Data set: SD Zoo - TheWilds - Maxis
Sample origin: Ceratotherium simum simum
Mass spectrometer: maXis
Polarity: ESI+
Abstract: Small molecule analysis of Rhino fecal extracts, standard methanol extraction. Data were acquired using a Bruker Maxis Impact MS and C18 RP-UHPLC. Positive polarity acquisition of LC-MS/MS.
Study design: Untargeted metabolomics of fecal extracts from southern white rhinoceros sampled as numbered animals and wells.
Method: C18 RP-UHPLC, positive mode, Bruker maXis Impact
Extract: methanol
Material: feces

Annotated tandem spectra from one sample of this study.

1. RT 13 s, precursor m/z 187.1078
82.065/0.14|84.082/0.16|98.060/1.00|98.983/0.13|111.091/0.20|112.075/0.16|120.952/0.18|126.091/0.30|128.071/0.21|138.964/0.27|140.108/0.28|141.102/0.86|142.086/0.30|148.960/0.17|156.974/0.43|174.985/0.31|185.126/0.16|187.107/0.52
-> The ion is C8H15N2O3+. Confidence 0.98.
Annotated peaks: 82.065 = C5H8N+ (C3H7NO3 lost) | 84.082 = C5H10N+ (C3H5NO3 lost) | 98.060 = C5H8NO+ (C3H7NO2 lost) | 111.091 = C6H11N2+ (C2H4O3 lost) | 112.075 = C6H10NO+ (C2H5NO2 lost) | 126.091 = C7H12NO+ (CH3NO2 lost) | 128.071 = C6H10NO2+ (C2H5NO lost) | 141.102 = C7H13N2O+ (CH2O2 lost) | 142.086 = C7H12NO2+ (CH3NO lost) | 187.107 = precursor

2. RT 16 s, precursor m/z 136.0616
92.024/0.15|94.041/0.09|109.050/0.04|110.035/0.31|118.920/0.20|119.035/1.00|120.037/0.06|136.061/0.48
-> The ion is C5H6N5+. Likely class: Imidazopyrimidines. Confidence 1.00.
Annotated peaks: 92.024 = C4H2N3+ (CH4N2 lost) | 94.041 = C4H4N3+ (CH2N2 lost) | 119.035 = C5H3N4+ (NH3 lost) | 136.061 = precursor

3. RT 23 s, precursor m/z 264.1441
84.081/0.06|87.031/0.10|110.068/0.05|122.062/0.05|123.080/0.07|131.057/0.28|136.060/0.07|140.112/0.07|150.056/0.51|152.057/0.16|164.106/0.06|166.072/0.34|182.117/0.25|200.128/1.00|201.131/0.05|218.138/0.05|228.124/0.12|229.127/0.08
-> Ion C11H22NO6+, likely [M+H]+ of C11H21NO6; structure open. Likely class: Carboxylic acids and derivatives. Confidence 0.93.
Annotated peaks: 84.081 = C5H10N+ (C6H12O6 lost) | 123.080 = C8H11O+ (C3H11NO5 lost) | 136.060 = C4H10NO4+ (C7H12O2 lost) | 164.106 = C10H14NO+ (CH8O5 lost) | 166.072 = C5H12NO5+ (C6H10O lost) | 182.117 = C10H16NO2+ (CH6O4 lost) | 200.128 = C10H18NO3+ (CH2O2 + H2O lost) | 218.138 = C10H20NO4+ (CH2O2 lost) | 228.124 = C11H18NO4+ (2 H2O lost)
Structure candidates for C11H21NO6 [M+H]+, most likely first: CC(C)CC(NCC(=O)C(O)C(O)CO)C(=O)O 0.12 | CC(C)CC(NCC1(O)OCC(O)C1O)C(=O)O (in silico) 0.11 | something else 0.77

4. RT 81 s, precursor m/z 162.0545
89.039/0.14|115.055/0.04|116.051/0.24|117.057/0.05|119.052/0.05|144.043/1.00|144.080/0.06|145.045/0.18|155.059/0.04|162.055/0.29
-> Ion C9H8NO2+, likely [M+H]+ of C9H7NO2; structure open. Confidence 1.00.
Annotated peaks: 89.039 = C7H5+ (C2H3NO2 lost) | 116.051 = C8H6N+ (CH2O2 lost) | 144.043 = C9H6NO+ (H2O lost) | 162.055 = precursor
Structure candidates for C9H7NO2 [M+H]+, most likely first: 2,4-Quinolinediol, Oc1cc(O)c2ccccc2n1 0.22 | 2,8-Quinolinediol, O=c1ccc2cccc(O)c2[nH]1 0.06 | quinoline-2,6-diol, Oc1ccc2nc(O)ccc2c1 0.04 | 7-hydroxy-1H-quinolin-2-one, O=c1ccc2ccc(O)cc2[nH]1 0.04 | something else 0.64

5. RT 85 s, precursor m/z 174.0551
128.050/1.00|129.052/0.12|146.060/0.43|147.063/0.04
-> The ion is C10H8NO2+. Confidence 1.00.
Annotated peaks: 128.050 = C9H6N+ (CH2O2 lost) | 146.060 = C9H8NO+ (CO lost)
Structure candidates for C10H9NO3 [M+H-H2O]+, most likely first: (2-oxo-2,3-dihydro-1H-indol-3-yl)acetic acid, O=C(O)CC1C(O)=Nc2ccccc21 0.30 | something else 0.70

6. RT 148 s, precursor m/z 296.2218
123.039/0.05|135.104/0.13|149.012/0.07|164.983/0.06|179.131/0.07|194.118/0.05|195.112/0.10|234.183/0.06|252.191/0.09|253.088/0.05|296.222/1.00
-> Unknown.

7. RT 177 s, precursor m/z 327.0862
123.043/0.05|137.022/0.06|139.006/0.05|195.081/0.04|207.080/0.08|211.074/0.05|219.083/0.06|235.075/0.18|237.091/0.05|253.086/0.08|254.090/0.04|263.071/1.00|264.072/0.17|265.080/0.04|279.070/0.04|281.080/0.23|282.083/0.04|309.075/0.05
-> Ion C18H15O6+, likely [M+H]+ of C18H14O6; structure open. Confidence 0.84.
Annotated peaks: 137.022 = C7H5O3+ (C11H10O3 lost) | 207.080 = C15H11O+ (C3H4O5 lost) | 211.074 = C14H11O2+ (C4H4O4 lost) | 235.075 = C16H11O2+ (C2H4O4 lost) | 237.091 = C16H13O2+ (C2H2O4 lost) | 253.086 = C16H13O3+ (C2H2O3 lost) | 263.071 = C17H11O3+ (CH2O2 + H2O lost) | 281.080 = C17H13O4+ (CH2O2 lost) | 309.075 = C18H13O5+ (H2O lost)

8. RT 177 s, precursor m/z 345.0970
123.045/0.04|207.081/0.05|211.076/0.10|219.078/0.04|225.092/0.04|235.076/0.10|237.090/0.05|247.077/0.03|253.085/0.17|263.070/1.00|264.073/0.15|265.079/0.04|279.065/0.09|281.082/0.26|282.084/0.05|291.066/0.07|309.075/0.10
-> Ion C18H17O7+, likely [M+H]+ of C18H16O7; structure open. Confidence 0.99.
Annotated peaks: 207.081 = C15H11O+ (C3H6O6 lost) | 211.076 = C14H11O2+ (C4H6O5 lost) | 225.092 = C15H13O2+ (C3H4O5 lost) | 235.076 = C16H11O2+ (C2H6O5 lost) | 237.090 = C16H13O2+ (C2H4O5 lost) | 253.085 = C16H13O3+ (C2H4O4 lost) | 263.070 = C17H11O3+ (CH6O4 lost) | 279.065 = C17H11O4+ (CH6O3 lost) | 281.082 = C17H13O4+ (CH2O2 + H2O lost) | 291.066 = C18H11O4+ (3 H2O lost) | 309.075 = C18H13O5+ (2 H2O lost)

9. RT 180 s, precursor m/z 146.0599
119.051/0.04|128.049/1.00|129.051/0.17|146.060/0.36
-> The ion is C9H8NO+. Confidence 1.00.
Annotated peaks: 128.049 = C9H6N+ (H2O lost) | 146.060 = precursor

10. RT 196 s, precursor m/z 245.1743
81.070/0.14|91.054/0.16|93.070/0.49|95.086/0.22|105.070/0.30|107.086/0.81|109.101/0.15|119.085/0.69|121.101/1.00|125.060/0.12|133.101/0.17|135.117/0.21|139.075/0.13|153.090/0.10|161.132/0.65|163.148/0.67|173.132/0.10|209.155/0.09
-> Ion C13H25O4+, likely [M+H]+ of C13H24O4; structure open. Likely class: Prenol lipids. Confidence 0.95.
Annotated peaks: 81.070 = C6H9+ (C7H16O4 lost) | 91.054 = C7H7+ (C6H18O4 lost) | 93.070 = C7H9+ (C6H16O4 lost) | 95.086 = C7H11+ (C6H14O4 lost) | 105.070 = C8H9+ (C5H16O4 lost) | 107.086 = C8H11+ (C5H14O4 lost) | 109.101 = C8H13+ (C5H12O4 lost) | 119.085 = C9H11+ (C4H14O4 lost) | 121.101 = C9H13+ (C4H12O4 lost) | 125.060 = C7H9O2+ (C6H16O2 lost) | 133.101 = C10H13+ (C3H12O4 lost) | 135.117 = C10H15+ (C3H10O4 lost) | 161.132 = C12H17+ (CH8O4 lost) | 163.148 = C12H19+ (CH6O4 lost) | 173.132 = C13H17+ (H8O4 lost) | 209.155 = C13H21O2+ (2 H2O lost)

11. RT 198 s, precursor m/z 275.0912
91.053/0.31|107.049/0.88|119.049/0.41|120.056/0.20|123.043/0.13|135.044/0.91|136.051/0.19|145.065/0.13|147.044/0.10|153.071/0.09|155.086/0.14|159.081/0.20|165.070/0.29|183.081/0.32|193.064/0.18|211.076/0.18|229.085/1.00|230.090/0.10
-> Ion C15H15O5+, likely [M+H]+ of C15H14O5; structure open. Likely class: Stilbenes. Confidence 0.98.
Annotated peaks: 107.049 = C7H7O+ (C8H8O4 lost) | 119.049 = C8H7O+ (C7H8O4 lost) | 135.044 = C8H7O2+ (C7H8O3 lost) | 145.065 = C10H9O+ (C5H6O4 lost) | 147.044 = C9H7O2+ (C6H8O3 lost) | 153.071 = C12H9+ (C3H6O5 lost) | 155.086 = C12H11+ (C3H4O5 lost) | 159.081 = C11H11O+ (C4H4O4 lost) | 165.070 = C13H9+ (C2H6O5 lost) | 183.081 = C13H11O+ (C2H4O4 lost) | 193.064 = C14H9O+ (CH6O4 lost) | 211.076 = C14H11O2+ (CH2O2 + H2O lost) | 229.085 = C14H13O3+ (CH2O2 lost)
Structure candidates for C15H14O5 [M+H]+, most likely first: O=C(O)C(Cc1ccc(O)cc1)c1cc(O)cc(O)c1 (in silico) 0.06 | 3-(2,4-dihydroxyphenyl)-2-(4-hydroxyphenyl)propanoic acid, O=C(O)C(Cc1ccc(O)cc1O)c1ccc(O)cc1 0.03 | O=C(O)C(Cc1cccc(O)c1)c1cc(O)cc(O)c1 (in silico) 0.03 | something else 0.88

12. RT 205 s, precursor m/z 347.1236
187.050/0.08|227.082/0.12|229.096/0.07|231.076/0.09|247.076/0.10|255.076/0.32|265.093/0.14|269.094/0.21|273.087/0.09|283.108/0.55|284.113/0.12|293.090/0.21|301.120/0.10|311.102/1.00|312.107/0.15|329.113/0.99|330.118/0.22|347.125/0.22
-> Ion C17H19N2O6+, likely [M+H]+ of C17H18N2O6; structure open. Confidence 0.93.
Annotated peaks: 187.050 = C10H7N2O2+ (C7H12O4 lost) | 227.082 = C13H11N2O2+ (C4H8O4 lost) | 229.096 = C13H13N2O2+ (C4H6O4 lost) | 231.076 = C12H11N2O3+ (C5H8O3 lost) | 255.076 = C14H11N2O3+ (C3H8O3 lost) | 269.094 = C15H13N2O3+ (C2H6O3 lost) | 273.087 = C14H13N2O4+ (C3H6O2 lost) | 283.108 = C16H15N2O3+ (CH2O2 + H2O lost) | 293.090 = C17H13N2O3+ (3 H2O lost) | 301.120 = C16H17N2O4+ (CH2O2 lost) | 311.102 = C17H15N2O4+ (2 H2O lost) | 329.113 = C17H17N2O5+ (H2O lost) | 347.125 = precursor

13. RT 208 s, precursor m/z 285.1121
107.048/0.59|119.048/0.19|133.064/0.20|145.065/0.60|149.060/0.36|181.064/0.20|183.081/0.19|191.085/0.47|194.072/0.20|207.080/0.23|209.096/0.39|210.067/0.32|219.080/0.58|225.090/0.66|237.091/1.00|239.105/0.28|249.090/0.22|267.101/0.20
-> The ion is C17H17O4+. Confidence 1.00.
Annotated peaks: 107.048 = C7H7O+ (C10H10O3 lost) | 119.048 = C8H7O+ (C9H10O3 lost) | 133.064 = C9H9O+ (C8H8O3 lost) | 145.065 = C10H9O+ (C7H8O3 lost) | 149.060 = C9H9O2+ (C8H8O2 lost) | 181.064 = C13H9O+ (C4H8O3 lost) | 183.081 = C13H11O+ (C4H6O3 lost) | 191.085 = C15H11+ (C2H6O4 lost) | 207.080 = C15H11O+ (C2H6O3 lost) | 209.096 = C15H13O+ (C2H4O3 lost) | 219.080 = C16H11O+ (CH6O3 lost) | 225.090 = C15H13O2+ (C2H4O2 lost) | 237.091 = C16H13O2+ (CH4O2 lost) | 239.105 = C16H15O2+ (CH2O2 lost) | 249.090 = C17H13O2+ (2 H2O lost) | 267.101 = C17H15O3+ (H2O lost)

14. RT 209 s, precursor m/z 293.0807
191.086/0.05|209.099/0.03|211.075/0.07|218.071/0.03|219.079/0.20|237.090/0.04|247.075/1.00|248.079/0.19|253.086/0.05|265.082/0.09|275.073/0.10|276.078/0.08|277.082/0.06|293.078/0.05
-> The ion is C18H13O4+. Confidence 1.00.
Annotated peaks: 191.086 = C15H11+ (C3H2O4 lost) | 211.075 = C14H11O2+ (C4H2O2 lost) | 219.079 = C16H11O+ (C2H2O3 lost) | 237.090 = C16H13O2+ (C2O2 lost) | 247.075 = C17H11O2+ (CH2O2 lost) | 293.078 = precursor
Structure candidates for C18H12O4 [M+H]+, most likely first: 2,3-bis(4-hydroxyphenyl)cyclohexa-2,5-diene-1,4-dione, O=C1C=CC(=O)C(c2ccc(O)cc2)=C1c1ccc(O)cc1 0.06 | 4,5,9-trihydroxy-2-methylbenzo[b]fluoren-10-one, Cc1cc(O)c2c(c1)C=C1C(=O)c3c(O)cccc3C(O)=C12 0.04 | something else 0.90

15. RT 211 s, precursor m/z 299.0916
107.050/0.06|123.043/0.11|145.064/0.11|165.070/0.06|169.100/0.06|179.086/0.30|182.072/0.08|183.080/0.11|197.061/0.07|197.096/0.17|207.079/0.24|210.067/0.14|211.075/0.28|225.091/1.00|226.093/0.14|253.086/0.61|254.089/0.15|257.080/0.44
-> The ion is C17H15O5+. Confidence 1.00.
Annotated peaks: 107.050 = C7H7O+ (C10H8O4 lost) | 145.064 = C10H9O+ (C7H6O4 lost) | 165.070 = C13H9+ (C4H6O5 lost) | 169.100 = C13H13+ (C4H2O5 lost) | 179.086 = C14H11+ (C3H4O5 lost) | 183.080 = C13H11O+ (C4H4O4 lost) | 197.061 = C13H9O2+ (C4H6O3 lost) | 197.096 = C14H13O+ (C3H2O4 lost) | 207.079 = C15H11O+ (C2H4O4 lost) | 211.075 = C14H11O2+ (C3H4O3 lost) | 225.091 = C15H13O2+ (C2H2O3 lost) | 253.086 = C16H13O3+ (CH2O2 lost) | 257.080 = C15H13O4+ (C2H2O lost)

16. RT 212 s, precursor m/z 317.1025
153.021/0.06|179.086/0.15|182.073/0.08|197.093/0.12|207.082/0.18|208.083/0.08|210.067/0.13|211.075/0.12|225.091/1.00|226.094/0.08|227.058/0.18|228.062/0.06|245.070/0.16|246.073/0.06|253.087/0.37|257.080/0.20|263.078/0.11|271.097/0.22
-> Ion C17H17O6+, likely [M+H]+ of C17H16O6; structure open. Confidence 0.93.
Annotated peaks: 179.086 = C14H11+ (C3H6O6 lost) | 211.075 = C14H11O2+ (C3H6O4 lost) | 225.091 = C15H13O2+ (C2H4O4 lost) | 253.087 = C16H13O3+ (CH2O2 + H2O lost) | 257.080 = C15H13O4+ (C2H4O2 lost) | 271.097 = C16H15O4+ (CH2O2 lost)
Structure candidates for C17H16O6 [M+H]+, most likely first: O=C(O)Cc1cc(Cc2ccc(O)c(CC(=O)O)c2)ccc1O 0.08 | O=C(O)CCc1ccc(O)c(-c2cc(CC(=O)O)ccc2O)c1 (in silico) 0.03 | something else 0.89

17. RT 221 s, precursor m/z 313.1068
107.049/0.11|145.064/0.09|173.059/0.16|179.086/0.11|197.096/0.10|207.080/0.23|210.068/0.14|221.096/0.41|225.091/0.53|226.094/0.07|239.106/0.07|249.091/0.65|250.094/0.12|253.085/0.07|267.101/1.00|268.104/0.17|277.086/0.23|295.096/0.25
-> Ion C18H17O5+, likely [M+H]+ of C18H16O5; structure open. Confidence 0.90.
Annotated peaks: 107.049 = C7H7O+ | 145.064 = C10H9O+ (C8H8O4 lost) | 173.059 = C11H9O2+ (C7H8O3 lost) | 179.086 = C14H11+ (C4H6O5 lost) | 197.096 = C14H13O+ (C4H4O4 lost) | 207.080 = C15H11O+ (C3H6O4 lost) | 221.096 = C16H13O+ (C2H4O4 lost) | 225.091 = C15H13O2+ (C3H4O3 lost) | 239.106 = C16H15O2+ (C2H2O3 lost) | 249.091 = C17H13O2+ (CH2O2 + H2O lost) | 253.085 = C16H13O3+ (C2H4O2 lost) | 267.101 = C17H15O3+ (CH2O2 lost) | 277.086 = C18H13O3+ (2 H2O lost) | 295.096 = C18H15O4+ (H2O lost)

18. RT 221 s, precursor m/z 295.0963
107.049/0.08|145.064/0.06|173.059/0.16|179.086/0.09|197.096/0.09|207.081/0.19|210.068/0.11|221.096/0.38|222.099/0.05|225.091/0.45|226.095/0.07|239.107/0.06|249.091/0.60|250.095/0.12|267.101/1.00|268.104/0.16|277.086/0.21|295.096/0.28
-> The ion is C18H15O4+. Confidence 1.00.
Annotated peaks: 107.049 = C7H7O+ (C11H8O3 lost) | 145.064 = C10H9O+ (C8H6O3 lost) | 173.059 = C11H9O2+ (C7H6O2 lost) | 179.086 = C14H11+ (C4H4O4 lost) | 197.096 = C14H13O+ (C4H2O3 lost) | 207.081 = C15H11O+ (C3H4O3 lost) | 221.096 = C16H13O+ (C2H2O3 lost) | 225.091 = C15H13O2+ (C3H2O2 lost) | 239.107 = C16H15O2+ (C2O2 lost) | 249.091 = C17H13O2+ (CH2O2 lost) | 267.101 = C17H15O3+ (CO lost) | 277.086 = C18H13O3+ (H2O lost) | 295.096 = precursor

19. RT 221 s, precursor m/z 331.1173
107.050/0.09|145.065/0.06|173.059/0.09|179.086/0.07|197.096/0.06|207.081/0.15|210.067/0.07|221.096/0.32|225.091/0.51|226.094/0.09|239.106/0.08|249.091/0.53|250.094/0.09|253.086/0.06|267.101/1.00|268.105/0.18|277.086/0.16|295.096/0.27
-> Ion C18H19O6+, likely [M+H]+ of C18H18O6; structure open. Confidence 1.00.
Annotated peaks: 107.050 = C7H7O+ | 145.065 = C10H9O+ (C8H10O5 lost) | 173.059 = C11H9O2+ (C7H10O4 lost) | 179.086 = C14H11+ (C4H8O6 lost) | 197.096 = C14H13O+ (C4H6O5 lost) | 207.081 = C15H11O+ (C3H8O5 lost) | 221.096 = C16H13O+ (C2H6O5 lost) | 225.091 = C15H13O2+ (C3H6O4 lost) | 239.106 = C16H15O2+ (C2H4O4 lost) | 249.091 = C17H13O2+ (CH6O4 lost) | 253.086 = C16H13O3+ (C2H6O3 lost) | 267.101 = C17H15O3+ (CH2O2 + H2O lost) | 277.086 = C18H13O3+ (3 H2O lost) | 295.096 = C18H15O4+ (2 H2O lost)

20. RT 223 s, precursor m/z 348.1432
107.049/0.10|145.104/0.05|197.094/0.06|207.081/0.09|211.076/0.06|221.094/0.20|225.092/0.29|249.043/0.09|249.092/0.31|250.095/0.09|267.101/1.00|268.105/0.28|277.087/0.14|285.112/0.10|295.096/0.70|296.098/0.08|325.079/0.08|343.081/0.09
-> Ion C18H22NO6+, likely [M+NH4]+ of C18H18O6; structure open. Confidence 0.96.
Annotated peaks: 107.049 = C7H7O+ | 197.094 = C14H13O+ (C4H9NO5 lost) | 207.081 = C15H11O+ (C3H11NO5 lost) | 211.076 = C14H11O2+ (C4H11NO4 lost) | 221.094 = C16H13O+ (C2H9NO5 lost) | 225.092 = C15H13O2+ (C3H9NO4 lost) | 249.092 = C17H13O2+ (CH9NO4 lost) | 267.101 = C17H15O3+ (CH7NO3 lost) | 277.087 = C18H13O3+ (H9NO3 lost) | 285.112 = C17H17O4+ (CH5NO2 lost) | 295.096 = C18H15O4+ (2 H2O + NH3 lost)

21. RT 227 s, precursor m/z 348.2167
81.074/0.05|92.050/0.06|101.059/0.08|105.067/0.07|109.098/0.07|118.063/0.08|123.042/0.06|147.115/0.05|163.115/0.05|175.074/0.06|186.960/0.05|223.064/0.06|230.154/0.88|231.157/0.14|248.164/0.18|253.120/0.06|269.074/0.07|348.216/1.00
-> The ion is C20H30NO4+. Confidence 0.99.
Annotated peaks: 92.050 = C6H6N+ | 101.059 = C5H9O2+ | 175.074 = C11H11O2+ (C9H19NO2 lost) | 230.154 = C15H20NO+ (C5H10O3 lost) | 248.164 = C15H22NO2+ (C5H8O2 lost) | 348.216 = precursor

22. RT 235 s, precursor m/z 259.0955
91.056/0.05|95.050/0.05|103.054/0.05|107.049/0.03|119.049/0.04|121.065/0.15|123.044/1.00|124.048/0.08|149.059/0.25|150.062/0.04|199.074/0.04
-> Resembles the [M+H]+ spectrum of butein (O=C(C=Cc1ccc(O)c(O)c1)c1ccc(O)cc1O, m/z 273.0757); the precursor differs by +H2 -O. So [M+H]+ of C15H14O4. The formula is firmer than the structure.
Annotated peaks: 95.050 = C6H7O+ (C9H8O3 lost) | 103.054 = C8H7+ (C7H8O4 lost) | 107.049 = C7H7O+ (C8H8O3 lost) | 121.065 = C8H9O+ (C7H6O3 lost) | 149.059 = C9H9O2+ (C6H6O2 lost) | 199.074 = C13H11O2+ (C2H4O2 lost)

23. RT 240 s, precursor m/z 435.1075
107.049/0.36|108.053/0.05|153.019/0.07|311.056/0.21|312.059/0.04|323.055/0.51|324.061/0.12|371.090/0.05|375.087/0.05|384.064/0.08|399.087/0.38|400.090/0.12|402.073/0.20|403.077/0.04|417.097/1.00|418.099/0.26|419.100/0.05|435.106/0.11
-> Ion C24H19O8+, likely [M+H]+ of C24H18O8; structure open. Confidence 0.94.
Annotated peaks: 107.049 = C7H7O+ | 153.019 = C7H5O4+ | 311.056 = C17H11O6+ (C7H8O2 lost) | 323.055 = C18H11O6+ (C6H8O2 lost) | 371.090 = C23H15O5+ (CH2O2 + H2O lost) | 375.087 = C22H15O6+ (C2H4O2 lost) | 399.087 = C24H15O6+ (2 H2O lost) | 417.097 = C24H17O7+ (H2O lost) | 435.106 = precursor

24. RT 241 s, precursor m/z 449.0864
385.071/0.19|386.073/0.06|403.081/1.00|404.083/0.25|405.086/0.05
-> Ion C24H17O9+, likely [M+H]+ of C24H16O9; structure open. Confidence 0.98.
Annotated peaks: 385.071 = C23H13O6+ (CH2O2 + H2O lost) | 403.081 = C23H15O7+ (CH2O2 lost)
Structure candidates for C24H16O9 [M+H]+, most likely first: CC(C(=O)O)c1c(O)cc2c(c1C(=O)O)C1(OC(=O)c3ccccc31)c1ccc(O)cc1O2 0.04 | 11-O-Demethyl-6-deoxypradinone I, Cc1cc2c(c(O)c1C(=O)O)-c1c(cc3c(c1O)C(=O)c1cc(O)cc(O)c1C3=O)CC2O 0.04 | CC(C(=O)O)c1ccc2c(c1C(=O)O)C(=O)OC21c2ccc(O)cc2Oc2cc(O)ccc21 0.04 | something else 0.88

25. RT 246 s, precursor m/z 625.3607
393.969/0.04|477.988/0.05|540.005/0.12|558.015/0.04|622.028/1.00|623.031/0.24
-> Unknown.

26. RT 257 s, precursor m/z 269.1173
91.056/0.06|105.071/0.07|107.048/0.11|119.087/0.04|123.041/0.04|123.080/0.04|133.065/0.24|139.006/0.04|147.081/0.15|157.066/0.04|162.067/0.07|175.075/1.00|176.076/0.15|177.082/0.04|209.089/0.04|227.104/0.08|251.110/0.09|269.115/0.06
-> The ion is C17H17O3+. Confidence 1.00.
Annotated peaks: 105.071 = C8H9+ (C9H8O3 lost) | 107.048 = C7H7O+ (C10H10O2 lost) | 133.065 = C9H9O+ (C8H8O2 lost) | 147.081 = C10H11O+ (C7H6O2 lost) | 157.066 = C11H9O+ (C6H8O2 lost) | 175.075 = C11H11O2+ (C6H6O lost) | 227.104 = C15H15O2+ (C2H2O lost) | 269.115 = precursor

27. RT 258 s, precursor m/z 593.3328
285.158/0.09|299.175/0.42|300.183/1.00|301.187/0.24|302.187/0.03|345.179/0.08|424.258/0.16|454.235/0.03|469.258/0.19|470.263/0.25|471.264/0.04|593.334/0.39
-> Ion C33H45N4O6+, likely [M+H]+ of C33H44N4O6; structure open. Likely class: Tetrapyrroles and derivatives. Confidence 0.96.
Annotated peaks: 285.158 = C17H21N2O2+ | 299.175 = C18H23N2O2+ | 345.179 = C19H25N2O4+ | 424.258 = C25H34N3O3+ (C8H11NO3 lost) | 469.258 = C28H37O6+ (C5H8N4 lost) | 470.263 = C26H36N3O5+ (C7H9NO lost) | 593.334 = precursor
Structure candidates for C33H44N4O6 [M+H]+, most likely first: Urobilinogen, CCC1=C(C)C(Cc2[nH]c(Cc3[nH]c(CC4NC(=O)C(C)=C4CC)c(C)c3CCC(=O)O)c(CCC(=O)O)c2C)NC1=O 0.49 | CCC=C(C)C(Cc1[nH]c(C=C2N=C(CC3NC(=O)C(C)=C3CC)C(C)=C2CCC(=O)O)c(CCC(=O)O)c1C)NC=O 0.04 | something else 0.47

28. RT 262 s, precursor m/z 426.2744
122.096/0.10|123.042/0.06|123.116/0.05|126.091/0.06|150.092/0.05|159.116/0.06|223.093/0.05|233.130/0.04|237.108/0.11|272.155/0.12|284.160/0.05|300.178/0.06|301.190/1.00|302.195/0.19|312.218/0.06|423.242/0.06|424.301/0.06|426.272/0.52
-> Unknown.

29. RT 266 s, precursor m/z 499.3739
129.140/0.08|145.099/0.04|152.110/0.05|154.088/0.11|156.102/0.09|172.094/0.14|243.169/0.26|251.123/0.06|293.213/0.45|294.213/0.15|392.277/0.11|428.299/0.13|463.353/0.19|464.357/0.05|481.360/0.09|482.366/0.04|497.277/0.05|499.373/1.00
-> The ion is C27H51N2O6+. Confidence 0.95.
Annotated peaks: 129.140 = C7H17N2+ | 156.102 = C8H14NO2+ | 243.169 = C12H23N2O3+ | 251.123 = C9H19N2O6+ | 293.213 = C18H29O3+ | 428.299 = C23H42NO6+ (C4H9N lost) | 463.353 = C27H47N2O4+ (2 H2O lost) | 481.360 = C27H49N2O5+ (H2O lost) | 499.373 = precursor
